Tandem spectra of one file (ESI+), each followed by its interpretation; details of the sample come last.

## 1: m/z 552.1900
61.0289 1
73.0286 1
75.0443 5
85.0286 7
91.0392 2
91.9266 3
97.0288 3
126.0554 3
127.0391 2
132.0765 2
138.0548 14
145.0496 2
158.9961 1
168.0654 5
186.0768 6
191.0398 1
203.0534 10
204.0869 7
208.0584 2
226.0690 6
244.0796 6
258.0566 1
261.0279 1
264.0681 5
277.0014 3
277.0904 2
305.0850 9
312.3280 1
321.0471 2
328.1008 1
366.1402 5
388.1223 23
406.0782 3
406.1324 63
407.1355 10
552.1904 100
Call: Formula C20H35NO15, ion [M+Na]+. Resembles Glycan H-Trisaccharide (CC(=O)NC1C(O)OC(CO)C(OC2OC(CO)C(O)C(O)C2OC2OC(C)C(O)C(O)C2O)C1O) but not peak for peak; possibly an isomer. Could also be Glycan Le-X Trisaccharide (CC(=O)NC1C(O)OC(CO)C(OC2OC(CO)C(O)C(O)C2O)C1OC1OC(C)C(O)C(O)C1O). Class: Organic oxygen compounds / Organooxygen compounds. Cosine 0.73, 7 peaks. RT = 0.3 min.
Fragment ions: 203.0534 C6H12NaO6+ | 226.0690 C8H13NNaO5+ | 244.0796 C8H15NNaO6+ | 388.1223 C14H23NNaO10+ | 406.1324 C14H25NNaO11+ | 552.1904 precursor

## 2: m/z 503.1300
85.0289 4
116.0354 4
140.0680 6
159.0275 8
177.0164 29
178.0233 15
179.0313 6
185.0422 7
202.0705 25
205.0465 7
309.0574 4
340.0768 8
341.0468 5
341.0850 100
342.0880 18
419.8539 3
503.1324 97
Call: Unknown. RT = 0.5 min

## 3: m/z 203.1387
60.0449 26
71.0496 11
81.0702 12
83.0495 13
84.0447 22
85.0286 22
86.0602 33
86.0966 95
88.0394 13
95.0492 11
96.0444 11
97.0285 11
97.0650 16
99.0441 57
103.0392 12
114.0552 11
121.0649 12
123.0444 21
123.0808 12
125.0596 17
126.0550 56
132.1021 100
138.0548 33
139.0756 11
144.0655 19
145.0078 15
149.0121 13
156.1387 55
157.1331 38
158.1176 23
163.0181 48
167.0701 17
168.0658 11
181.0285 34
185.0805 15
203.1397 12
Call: C9H19N2O3+; most likely C9H18N2O3 as [M+H]+. No structure assigned. Estimated probability 0.96. RT = 0.6 min.
Fragment ions: 60.0449 C2H6NO+ | 71.0496 C4H7O+ | 81.0702 C6H9+ | 83.0495 C5H7O+ | 84.0447 C4H6NO+ | 85.0286 C4H5O2+ | 86.0602 C4H8NO+ | 86.0966 C5H12N+ | 88.0394 C3H6NO2+ | 95.0492 C6H7O+ | 96.0444 C5H6NO+ | 97.0285 C5H5O2+ | 97.0650 C6H9O+ | 99.0441 C5H7O2+ | 103.0392 C4H7O3+ | 114.0552 C5H8NO2+ (C4H11NO lost) | 121.0649 C8H9O+ (CH10N2O2 lost) | 123.0808 C8H11O+ (CH8N2O2 lost) | 125.0596 C7H9O2+ (C2H10N2O lost) | 126.0550 C6H8NO2+ (C3H11NO lost) | 132.1021 C6H14NO2+ (C3H5NO lost) | 139.0756 C8H11O2+ (CH8N2O lost) | 144.0655 C6H10NO3+ (C3H9N lost) | 157.1331 C8H17N2O+ (CH2O2 lost) | 158.1176 C8H16NO2+ (CH3NO lost) | 203.1397 precursor
Possible structures for C9H18N2O3 [M+H]+ (probability): Ala-Ile, CCC(C)C(NC(=O)C(C)N)C(=O)O: 16% | Ala-Leu, CC(C)CC(NC(=O)C(C)N)C(=O)O: 10% | 2-(3-aminopropanoylamino)-3-methylpentanoic acid, CCC(C)C(NC(=O)CCN)C(=O)O: 3% | something else: 71%

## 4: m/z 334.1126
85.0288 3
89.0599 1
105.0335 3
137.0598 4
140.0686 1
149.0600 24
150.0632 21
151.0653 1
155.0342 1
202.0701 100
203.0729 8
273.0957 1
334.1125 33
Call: C12H17N5NaO5+; most likely C12H17N5O5 as [M+Na]+. No structure assigned. Likely class: Purine nucleosides. Estimated probability 0.92. RT = 0.7 min.
Fragment ions: 137.0598 C8H9O2+ | 149.0600 C9H9O2+ | 202.0701 C7H9N5NaO+ | 334.1125 precursor
Possible structures for C12H17N5O5 [M+Na]+ (probability): N2,N2-Dimethylguanosine, CN(C)c1nc2c(ncn2C2OC(CO)C(O)C2O)c(=O)[nH]1: 30% | CCNc1nc2c(ncn2C2OC(CO)C(O)C2O)c(=O)[nH]1: 4% | something else: 66%

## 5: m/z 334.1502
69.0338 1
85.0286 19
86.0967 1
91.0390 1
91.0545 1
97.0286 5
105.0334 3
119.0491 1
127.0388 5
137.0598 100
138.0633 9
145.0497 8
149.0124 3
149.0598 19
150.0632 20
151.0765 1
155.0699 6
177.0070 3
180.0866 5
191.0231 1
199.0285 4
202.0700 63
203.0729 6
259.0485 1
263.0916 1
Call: The ion is C14H24NO8+. Likely class: Organooxygen compounds. Estimated probability 1.00. RT = 0.7 min.
Fragment ions: 85.0286 C4H5O2+ | 97.0286 C5H5O2+ | 127.0388 C6H7O3+ | 137.0598 C8H9O2+ | 145.0497 C6H9O4+ | 149.0598 C9H9O2+ | 155.0699 C8H11O3+ | 180.0866 C6H14NO5+ | 202.0700 C8H12NO5+

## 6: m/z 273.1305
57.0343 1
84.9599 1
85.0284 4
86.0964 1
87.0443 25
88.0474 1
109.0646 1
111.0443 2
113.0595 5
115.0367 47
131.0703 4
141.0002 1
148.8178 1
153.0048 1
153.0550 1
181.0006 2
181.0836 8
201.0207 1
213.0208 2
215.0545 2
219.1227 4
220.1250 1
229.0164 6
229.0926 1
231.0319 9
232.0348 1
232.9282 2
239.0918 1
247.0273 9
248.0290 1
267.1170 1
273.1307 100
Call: The ion is C11H22NaO6+. Estimated probability 0.94. RT = 0.7 min.
Fragment ions: 85.0284 C4H5O2+ | 87.0443 C4H7O2+ | 113.0595 C6H9O2+ | 115.0367 C3H8NaO3+ | 131.0703 C6H11O3+ | 181.0836 C8H14NaO3+ (C3H8O3 lost) | 219.1227 C10H19O5+ (CH3NaO lost) | 273.1307 precursor

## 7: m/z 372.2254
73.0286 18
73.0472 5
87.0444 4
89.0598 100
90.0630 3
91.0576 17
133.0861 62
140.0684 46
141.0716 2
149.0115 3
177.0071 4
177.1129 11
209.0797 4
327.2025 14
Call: C15H34NO9+; most likely C15H30O9 as [M+NH4]+. No structure assigned. Likely class: Carboxylic acids and derivatives. Estimated probability 0.94. RT = 0.8 min.
Fragment ions: 73.0286 C3H5O2+ | 87.0444 C4H7O2+ | 89.0598 C4H9O2+ | 133.0861 C6H13O3+ | 177.1129 C8H17O4+ | 327.2025 C14H31O8+ (CH3NO lost)
Possible structures for C15H30O9 [M+NH4]+ (probability): O=COCCOCCOCCOCCOCCOCCOCCO (in silico): 22% | O=C(O)CCOCCOCCOCCOCCOCCOCCO: 5% | something else: 73%

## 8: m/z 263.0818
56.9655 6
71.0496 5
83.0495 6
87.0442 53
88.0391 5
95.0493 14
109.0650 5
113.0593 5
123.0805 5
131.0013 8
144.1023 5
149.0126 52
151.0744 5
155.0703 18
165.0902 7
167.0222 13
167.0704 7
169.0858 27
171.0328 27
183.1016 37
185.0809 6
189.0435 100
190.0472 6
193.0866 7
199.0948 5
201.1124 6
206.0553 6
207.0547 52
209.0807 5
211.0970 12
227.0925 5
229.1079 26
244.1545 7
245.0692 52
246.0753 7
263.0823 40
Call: Best formula C9H21O4P as [M+K]+; not identified further. RT = 0.9 min.
Fragment ions: 71.0496 C4H7O+ | 83.0495 C5H7O+ | 95.0493 C6H7O+ | 109.0650 C7H9O+ | 123.0805 C8H11O+ | 207.0547 C6H17KO3P+ (C3H4O lost) | 245.0692 C9H19KO3P+ (H2O lost) | 263.0823 precursor

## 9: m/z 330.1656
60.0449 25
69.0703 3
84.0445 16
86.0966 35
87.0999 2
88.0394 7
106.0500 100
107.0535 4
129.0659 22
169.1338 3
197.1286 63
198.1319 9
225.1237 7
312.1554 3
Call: The ion is C14H24N3O6+. Likely class: Carboxylic acids and derivatives. Estimated probability 1.00. RT = 1.2 min.
Fragment ions: 60.0449 C2H6NO+ | 84.0445 C4H6NO+ | 86.0966 C5H12N+ | 88.0394 C3H6NO2+ | 106.0500 C3H8NO3+ | 129.0659 C5H9N2O2+ | 197.1286 C10H17N2O2+ | 225.1237 C11H17N2O3+
Possible structures (probability): Glu-Leu-Ser, CC(C)CC(NC(=O)C(N)CCC(=O)O)C(=O)NC(CO)C(=O)O as [M+H-H2O]+: 12% | CC(C)CC(NC(=O)C1CCC(=O)N1)C(=O)NC(CO)C(=O)O as [M+H]+ (in silico): 7% | Glu-Ile-Ser, CCC(C)C(NC(=O)C(N)CCC(=O)O)C(=O)NC(CO)C(=O)O as [M+H-H2O]+: 4% | something else: 77%

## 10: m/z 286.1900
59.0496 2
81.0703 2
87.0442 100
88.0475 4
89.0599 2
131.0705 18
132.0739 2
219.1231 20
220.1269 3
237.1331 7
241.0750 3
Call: Unknown. RT = 1.4 min

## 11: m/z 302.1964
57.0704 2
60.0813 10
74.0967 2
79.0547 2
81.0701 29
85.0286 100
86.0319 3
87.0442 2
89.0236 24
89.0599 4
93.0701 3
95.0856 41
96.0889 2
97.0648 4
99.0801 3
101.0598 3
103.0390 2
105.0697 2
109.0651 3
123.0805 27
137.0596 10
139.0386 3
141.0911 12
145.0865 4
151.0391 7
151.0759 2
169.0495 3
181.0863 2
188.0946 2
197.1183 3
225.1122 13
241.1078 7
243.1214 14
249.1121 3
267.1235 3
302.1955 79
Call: CAR 8:1;O, C15H27NO5, [M+H]+; acylcarnitine by its class-specific fragments. RT = 1.4 min.
Fragment ions: 60.0813 C3H10N+ | 81.0701 C6H9+ | 85.0286 C4H5O2+ | 89.0236 C3H5O3+ | 95.0856 C7H11+ | 123.0805 C8H11O+ | 137.0596 C8H9O2+ | 141.0911 C8H13O2+ | 151.0391 C8H7O3+ | 225.1122 C12H17O4+ (C3H11NO lost) | 243.1214 C12H19O5+ (C3H9N lost) | 302.1955 precursor

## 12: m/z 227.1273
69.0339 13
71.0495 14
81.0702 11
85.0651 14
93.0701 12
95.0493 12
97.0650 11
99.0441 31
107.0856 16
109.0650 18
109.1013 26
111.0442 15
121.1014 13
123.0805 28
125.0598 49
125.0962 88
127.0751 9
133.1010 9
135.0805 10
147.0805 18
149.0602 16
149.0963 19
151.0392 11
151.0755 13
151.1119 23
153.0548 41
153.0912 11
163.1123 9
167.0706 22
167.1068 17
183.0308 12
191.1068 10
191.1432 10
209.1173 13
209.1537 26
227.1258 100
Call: Not annotated. RT = 1.6 min

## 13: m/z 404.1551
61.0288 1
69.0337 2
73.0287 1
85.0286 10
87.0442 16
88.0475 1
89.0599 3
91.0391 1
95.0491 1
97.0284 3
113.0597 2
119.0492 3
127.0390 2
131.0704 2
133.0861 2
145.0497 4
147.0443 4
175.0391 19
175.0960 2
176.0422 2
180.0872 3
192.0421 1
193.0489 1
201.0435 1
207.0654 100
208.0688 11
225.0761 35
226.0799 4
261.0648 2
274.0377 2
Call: C17H26NO10+; most likely C17H22O10 as [M+NH4]+. No structure assigned. Likely class: Organooxygen compounds. Estimated probability 0.97. RT = 1.7 min.
Fragment ions: 85.0286 C4H5O2+ | 87.0442 C4H7O2+ | 147.0443 C9H7O2+ | 175.0391 C10H7O3+ | 207.0654 C11H11O4+ | 225.0761 C11H13O5+
Possible structures for C17H22O10 [M+NH4]+ (probability): Sinapic acid O-glucoside, COc1cc(C=CC(=O)O)cc(OC)c1OC1OC(CO)C(O)C(O)C1O: 44% | Sinapoylhexoside, COc1cc(C=CC(=O)OC2OC(CO)C(O)C(O)C2O)cc(OC)c1O: 40% | something else: 16%

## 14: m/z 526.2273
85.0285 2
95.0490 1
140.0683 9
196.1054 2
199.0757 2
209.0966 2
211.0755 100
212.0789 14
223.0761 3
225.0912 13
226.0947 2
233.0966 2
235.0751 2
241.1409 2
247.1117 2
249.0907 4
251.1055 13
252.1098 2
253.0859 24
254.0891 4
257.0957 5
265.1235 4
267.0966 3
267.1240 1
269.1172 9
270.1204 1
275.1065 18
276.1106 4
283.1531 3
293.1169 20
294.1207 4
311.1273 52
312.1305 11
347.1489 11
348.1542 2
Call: C25H36NO11+; most likely C25H32O11 as [M+NH4]+. No structure assigned. Estimated probability 0.99. RT = 1.7 min.
Fragment ions: 211.0755 C14H11O2+ | 225.0912 C15H13O2+ | 251.1055 C17H15O2+ | 253.0859 C16H13O3+ | 257.0957 C19H13O+ | 269.1172 C17H17O3+ | 275.1065 C19H15O2+ | 347.1489 C19H23O6+

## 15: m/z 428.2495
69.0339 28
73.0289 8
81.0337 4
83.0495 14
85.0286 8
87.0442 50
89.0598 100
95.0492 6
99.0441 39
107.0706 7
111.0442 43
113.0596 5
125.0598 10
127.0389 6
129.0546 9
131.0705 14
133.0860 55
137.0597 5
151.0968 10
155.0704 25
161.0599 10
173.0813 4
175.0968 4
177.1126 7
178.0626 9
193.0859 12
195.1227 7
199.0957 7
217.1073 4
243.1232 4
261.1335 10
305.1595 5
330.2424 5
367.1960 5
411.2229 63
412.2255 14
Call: C18H38NO10+; most likely C18H34O10 as [M+NH4]+. No structure assigned. Estimated probability 0.97. RT = 1.8 min.
Fragment ions: 69.0339 C4H5O+ | 73.0289 C3H5O2+ | 81.0337 C5H5O+ | 83.0495 C5H7O+ | 85.0286 C4H5O2+ | 87.0442 C4H7O2+ | 89.0598 C4H9O2+ | 95.0492 C6H7O+ | 99.0441 C5H7O2+ | 107.0706 C4H11O3+ | 111.0442 C6H7O2+ | 113.0596 C6H9O2+ | 125.0598 C7H9O2+ | 127.0389 C6H7O3+ | 129.0546 C6H9O3+ | 131.0705 C6H11O3+ | 133.0860 C6H13O3+ | 137.0597 C8H9O2+ | 151.0968 C6H15O4+ | 155.0704 C8H11O3+ | 161.0599 C10H9O2+ | 173.0813 C8H13O4+ | 175.0968 C8H15O4+ | 177.1126 C8H17O4+ | 193.0859 C11H13O3+ | 195.1227 C8H19O5+ | 199.0957 C10H15O4+ | 367.1960 C16H31O9+ (C2H7NO lost) | 411.2229 C18H35O10+ (NH3 lost)

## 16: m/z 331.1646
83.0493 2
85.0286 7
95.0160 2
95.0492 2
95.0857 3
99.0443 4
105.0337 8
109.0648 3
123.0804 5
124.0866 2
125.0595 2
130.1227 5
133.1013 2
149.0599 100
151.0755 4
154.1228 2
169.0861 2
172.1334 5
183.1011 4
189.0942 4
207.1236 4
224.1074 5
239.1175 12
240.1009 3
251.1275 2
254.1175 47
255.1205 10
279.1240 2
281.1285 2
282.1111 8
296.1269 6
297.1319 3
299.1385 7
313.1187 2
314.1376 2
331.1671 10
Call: The ion is C18H23N2O4+. Estimated probability 0.97. RT = 1.8 min.
Fragment ions: 85.0286 C4H5O2+ | 105.0337 C7H5O+ | 123.0804 C8H11O+ | 130.1227 C7H16NO+ | 149.0599 C9H9O2+ | 172.1334 C9H18NO2+ | 224.1074 C15H14NO+ | 239.1175 C15H15N2O+ (C3H8O3 lost) | 254.1175 C16H16NO2+ (C2H7NO2 lost) | 282.1111 C17H16NO3+ (CH7NO lost) | 296.1269 C18H18NO3+ (H2O + NH3 lost) | 299.1385 C17H19N2O3+ (CH4O lost) | 331.1671 precursor

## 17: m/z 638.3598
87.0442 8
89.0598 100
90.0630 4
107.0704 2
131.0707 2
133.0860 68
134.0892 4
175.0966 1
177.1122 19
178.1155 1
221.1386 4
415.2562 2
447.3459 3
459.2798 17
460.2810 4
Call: C26H56NO16+; most likely C26H52O16 as [M+NH4]+. No structure assigned. Likely class: Organooxygen compounds. Estimated probability 0.97. RT = 1.8 min.
Fragment ions: 87.0442 C4H7O2+ | 89.0598 C4H9O2+ | 133.0860 C6H13O3+ | 177.1122 C8H17O4+ | 459.2798 C20H43O11+
Possible structures for C26H52O16 [M+NH4]+ (probability): OCCOCCOCCOCCOCCOCCOCCOCCOCCOCCOC1OC(CO)C(O)C(O)C1O (in silico): 18% | OCCOCCOCCOCCOCCOCCOCCOCCOCCOCCOCC1OC(O)C(O)C(O)C1O: 4% | something else: 78%

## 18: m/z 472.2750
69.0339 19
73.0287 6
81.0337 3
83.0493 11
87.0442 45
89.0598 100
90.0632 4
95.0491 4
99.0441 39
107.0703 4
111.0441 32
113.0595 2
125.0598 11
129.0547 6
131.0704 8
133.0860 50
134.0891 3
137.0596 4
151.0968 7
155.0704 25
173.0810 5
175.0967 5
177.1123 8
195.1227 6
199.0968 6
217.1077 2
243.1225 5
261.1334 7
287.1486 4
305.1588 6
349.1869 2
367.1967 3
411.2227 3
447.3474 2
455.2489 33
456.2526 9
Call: C20H42NO11+; most likely C20H38O11 as [M+NH4]+. No structure assigned. Estimated probability 0.97. RT = 1.9 min.
Fragment ions: 69.0339 C4H5O+ | 73.0287 C3H5O2+ | 83.0493 C5H7O+ | 87.0442 C4H7O2+ | 89.0598 C4H9O2+ | 99.0441 C5H7O2+ | 111.0441 C6H7O2+ | 125.0598 C7H9O2+ | 129.0547 C6H9O3+ | 131.0704 C6H11O3+ | 133.0860 C6H13O3+ | 137.0596 C8H9O2+ | 151.0968 C6H15O4+ | 155.0704 C8H11O3+ | 173.0810 C8H13O4+ | 175.0967 C8H15O4+ | 177.1123 C8H17O4+ | 195.1227 C8H19O5+ | 199.0968 C10H15O4+ | 243.1225 C12H19O5+ | 455.2489 C20H39O11+ (NH3 lost)
Possible structures for C20H38O11 [M+NH4]+ (probability): OCCOCCOCCOCCOC1COC2C(OCCOCCOCCO)COC12 (in silico): 12% | OCCOCCOCCOCCOC=COC=COCCOCCOCCOCCO (in silico): 3% | something else: 85%

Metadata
Organism or sample type: Homo sapiens
Instrument: Q Exactive
Material: feces
Method: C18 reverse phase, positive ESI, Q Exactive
Extract: ethanol-water (9:1)
